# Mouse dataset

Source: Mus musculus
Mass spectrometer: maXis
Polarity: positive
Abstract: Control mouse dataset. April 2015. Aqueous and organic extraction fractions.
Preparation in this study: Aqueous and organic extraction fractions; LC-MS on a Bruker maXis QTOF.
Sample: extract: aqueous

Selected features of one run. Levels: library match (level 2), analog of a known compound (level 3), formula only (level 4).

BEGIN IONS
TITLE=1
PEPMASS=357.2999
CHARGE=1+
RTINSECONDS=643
95.085 39 C7H11+
107.084 38 C8H11+
109.101 52 C8H13+
121.101 67 C9H13+
135.116 100 C10H15+
149.132 42 C11H17+
151.147 20 C11H19+
247.241 68 C18H31+ (C3H10O4 lost)
265.252 81 C18H33O+ (C3H8O3 lost)
339.288 64 C21H39O3+ (H2O lost)
END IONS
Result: [M+H]+ of C21H40O4. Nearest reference: MG 18:1; the fit is partial.

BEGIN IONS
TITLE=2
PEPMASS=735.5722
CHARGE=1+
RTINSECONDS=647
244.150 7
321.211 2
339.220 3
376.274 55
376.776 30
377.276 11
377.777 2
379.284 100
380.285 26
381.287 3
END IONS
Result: The ion is C42H80NaO8+.

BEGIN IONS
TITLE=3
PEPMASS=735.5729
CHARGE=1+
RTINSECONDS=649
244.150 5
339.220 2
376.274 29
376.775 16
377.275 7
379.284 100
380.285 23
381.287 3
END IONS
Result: The ion is C42H80NaO8+.

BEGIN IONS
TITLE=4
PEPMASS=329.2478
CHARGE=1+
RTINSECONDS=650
105.069 64 C8H9+
107.085 56 C8H11+
117.069 68 C9H9+
131.086 100 C10H11+ (C12H22O2 lost)
133.100 77 C10H13+ (C12H20O2 lost)
145.101 91 C11H13+ (C11H20O2 lost)
147.116 82 C11H15+ (C11H18O2 lost)
159.117 77 C12H15+ (C10H18O2 lost)
173.132 61 C13H17+ (C9H16O2 lost)
329.247 77 C22H33O2+ precursor
END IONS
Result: Tentative: FA 22:6 (C22H32O2, [M+H]+).

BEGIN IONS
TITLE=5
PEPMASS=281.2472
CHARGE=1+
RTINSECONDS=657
105.068 74 C8H9+ (C10H24O2 lost)
107.084 83 C8H11+ (C10H22O2 lost)
109.100 63 C8H13+ (C10H20O2 lost)
119.084 77 C9H11+ (C9H22O2 lost)
123.115 54 C9H15+ (C9H18O2 lost)
133.100 100 C10H13+ (C8H20O2 lost)
135.116 53 C10H15+ (C8H18O2 lost)
147.115 95 C11H15+ (C7H18O2 lost)
161.131 60
245.227 63 C18H29+ (2 H2O lost)
END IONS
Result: The ion is C18H33O2+.

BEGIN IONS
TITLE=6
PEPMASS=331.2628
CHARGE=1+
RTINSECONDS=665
91.052 55 C7H7+
105.069 70 C8H9+
119.085 89 C9H11+
131.085 61 C10H11+
133.100 100 C10H13+ (C12H22O2 lost)
147.116 96 C11H15+ (C11H20O2 lost)
161.132 56 C12H17+ (C10H18O2 lost)
175.147 67 C13H19+ (C9H16O2 lost)
189.163 66 C14H21+ (C8H14O2 lost)
331.261 87 C22H35O2+ precursor
END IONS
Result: The ion is C22H35O2+. Likely class: Fatty Acyls.

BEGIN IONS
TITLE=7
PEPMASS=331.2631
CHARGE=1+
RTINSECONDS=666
95.084 47 C7H11+
105.069 60 C8H9+
119.084 75 C9H11+
121.099 60 C9H13+
133.100 77 C10H13+ (C12H22O2 lost)
135.115 58 C10H15+ (C12H20O2 lost)
147.116 100 C11H15+ (C11H20O2 lost)
161.132 92 C12H17+ (C10H18O2 lost)
175.148 54 C13H19+ (C9H16O2 lost)
331.261 68 C22H35O2+ precursor
END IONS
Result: The ion is C22H35O2+.

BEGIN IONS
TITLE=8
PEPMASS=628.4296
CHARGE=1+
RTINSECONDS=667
104.106 32 C5H14NO+
146.981 22 C2H5NaO4P+
367.199 3
369.206 7
423.380 10
525.330 3
569.357 100 C29H55NaO7P+ (C3H9N lost)
570.360 34
571.363 7
628.429 31 C32H64NNaO7P+ precursor
END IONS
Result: Lipid LPC 24:1 (C32H64NO7P, [M+Na]+); chains and positions are not fixed.

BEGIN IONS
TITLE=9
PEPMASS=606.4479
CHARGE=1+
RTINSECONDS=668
104.106 23 C5H14NO+
124.999 6 C2H6O4P+
155.011 5
184.073 100 C5H15NO4P+
185.076 6
258.110 5
423.380 17 C27H51O3+ (C5H14NO4P lost)
424.384 6
588.437 7 C32H63NO6P+ (H2O lost)
606.447 24 C32H65NO7P+ precursor
END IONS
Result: Fragments are those of a lysophosphatidylcholine. Mass fits LPC 24:1, C32H64NO7P, as [M+H]+.

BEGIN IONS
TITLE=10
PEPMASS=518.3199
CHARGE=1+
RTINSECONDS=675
104.106 24 C5H14NO+
146.982 18
184.072 9
313.273 31 C19H37O3+
339.221 9
415.223 6 C19H37NaO6P+ (C5H13NO lost)
459.247 100 C21H41NaO7P+ (C3H9N lost)
460.247 33
461.255 8
518.314 18 C24H50NNaO7P+ precursor
END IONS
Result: Lipid LPC 16:0 (C24H50NO7P, [M+Na]+); chains and positions are not fixed.

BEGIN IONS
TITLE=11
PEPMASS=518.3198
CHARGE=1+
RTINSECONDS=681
104.105 45
146.981 41 C2H5NaO4P+
176.995 12
184.073 24
313.274 23 C19H37O3+
314.278 17
459.247 100 C21H41NaO7P+ (C3H9N lost)
460.249 39
461.252 16
518.318 22 C24H50NNaO7P+ precursor
END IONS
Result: Lipid LPC 16:0 (C24H50NO7P, [M+Na]+); chains and positions are not fixed.

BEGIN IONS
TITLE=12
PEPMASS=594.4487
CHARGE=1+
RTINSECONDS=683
104.107 20 C5H14NO+
155.009 9 C3H8O5P+
184.073 100 C5H15NO4P+
295.193 21
313.205 18
331.214 21
411.381 36 C26H51O3+ (C5H14NO4P lost)
412.386 10
576.440 9 C31H63NO6P+ (H2O lost)
594.449 21 C31H65NO7P+ precursor
END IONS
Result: Level 3: LPC 23:0 | C31H64NO7P | [M+H]+.

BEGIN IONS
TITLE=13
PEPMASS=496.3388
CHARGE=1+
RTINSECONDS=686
104.106 24 C5H14NO+
152.057 7
184.073 100 C5H15NO4P+
185.075 8
239.186 7
258.110 9
325.250 7 C16H38O4P+ (C8H13NO3 lost)
347.704 7
478.334 9
496.342 12 C24H51NO7P+ precursor
END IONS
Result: Level 3: LPC 16:0 | C24H50NO7P | [M+H]+. The spectrum gives chain length, not branching or attachment site.

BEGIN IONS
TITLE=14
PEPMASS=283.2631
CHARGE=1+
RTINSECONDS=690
97.065 67 C6H9O+ (C12H26O lost)
105.068 32 C8H9+ (C10H26O2 lost)
107.084 82 C8H11+ (C10H24O2 lost)
121.100 65 C9H13+ (C9H22O2 lost)
135.116 100 C10H15+ (C8H20O2 lost)
139.111 41 C9H15O+ (C9H20O lost)
149.132 77 C11H17+ (C7H18O2 lost)
153.126 32 C10H17O+ (C8H18O lost)
163.147 79
177.162 39
END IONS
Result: C18H35O2+; most likely C18H34O2 as [M+H]+. No structure assigned.

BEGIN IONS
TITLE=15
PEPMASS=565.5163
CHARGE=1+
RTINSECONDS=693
109.100 16 C8H13+
121.100 17 C9H13+
135.116 27 C10H15+
149.130 20
153.127 15 C10H17O+
163.147 16 C12H19+
247.241 53 C18H31+
265.251 100 C18H33O+
266.254 23
529.495 17 C36H65O2+ (2 H2O lost)
END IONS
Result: The ion is C36H69O4+.

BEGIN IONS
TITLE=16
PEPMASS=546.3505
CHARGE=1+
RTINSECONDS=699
104.106 21 C5H14NO+
146.981 43 C2H5NaO4P+
149.131 6
341.303 15 C21H41O3+
342.311 12
485.263 12
487.278 100 C23H45NaO7P+ (C3H9N lost)
488.281 37
544.338 8
546.355 40 C26H54NNaO7P+ precursor
END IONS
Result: Lipid LPC 18:0 (C26H54NO7P, [M+Na]+); chains and positions are not fixed.

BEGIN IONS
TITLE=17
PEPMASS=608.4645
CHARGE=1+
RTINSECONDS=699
104.107 7 C5H14NO+
184.072 100 C5H15NO4P+
185.075 7
325.207 7
327.225 70
328.228 22
339.216 8
343.210 7
371.225 11
425.398 17 C27H53O3+ (C5H14NO4P lost)
END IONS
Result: lysophosphatidylcholine; LPC 24:0; C32H66NO7P; [M+H]+.

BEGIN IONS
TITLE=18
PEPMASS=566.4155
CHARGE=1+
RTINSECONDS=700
121.100 21 C9H13+
135.117 31 C10H15+
149.130 20
163.147 21 C12H19+
247.242 52 C18H31+
265.252 100 C18H33O+
266.255 27
425.395 68 C27H53O3+ (C2H8NO4P lost)
426.401 43
529.498 20
END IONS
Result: lysophosphatidylethanolamine; LPE 24:0; C29H60NO7P; [M+H]+.

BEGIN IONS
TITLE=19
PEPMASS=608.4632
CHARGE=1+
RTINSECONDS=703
104.106 14 C5H14NO+
124.998 6 C2H6O4P+
155.010 7 C3H8O5P+
173.020 8 C3H10O6P+
184.073 100 C5H15NO4P+
185.078 10
327.225 25
425.397 48 C27H53O3+ (C5H14NO4P lost)
426.396 17
608.466 22 C32H67NO7P+ precursor
END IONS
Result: lysophosphatidylcholine; LPC 24:0; C32H66NO7P; [M+H]+.

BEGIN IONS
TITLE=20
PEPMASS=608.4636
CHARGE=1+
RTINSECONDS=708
104.107 22 C5H14NO+
124.998 5 C2H6O4P+
184.073 100 C5H15NO4P+
185.075 6
258.109 3
425.398 18 C27H53O3+ (C5H14NO4P lost)
426.400 5
438.395 3
590.451 5 C32H65NO6P+ (H2O lost)
608.463 27 C32H67NO7P+ precursor
END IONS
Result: LPC 24:0, C32H66NO7P, [M+H]+; lysophosphatidylcholine by its class-specific fragments.
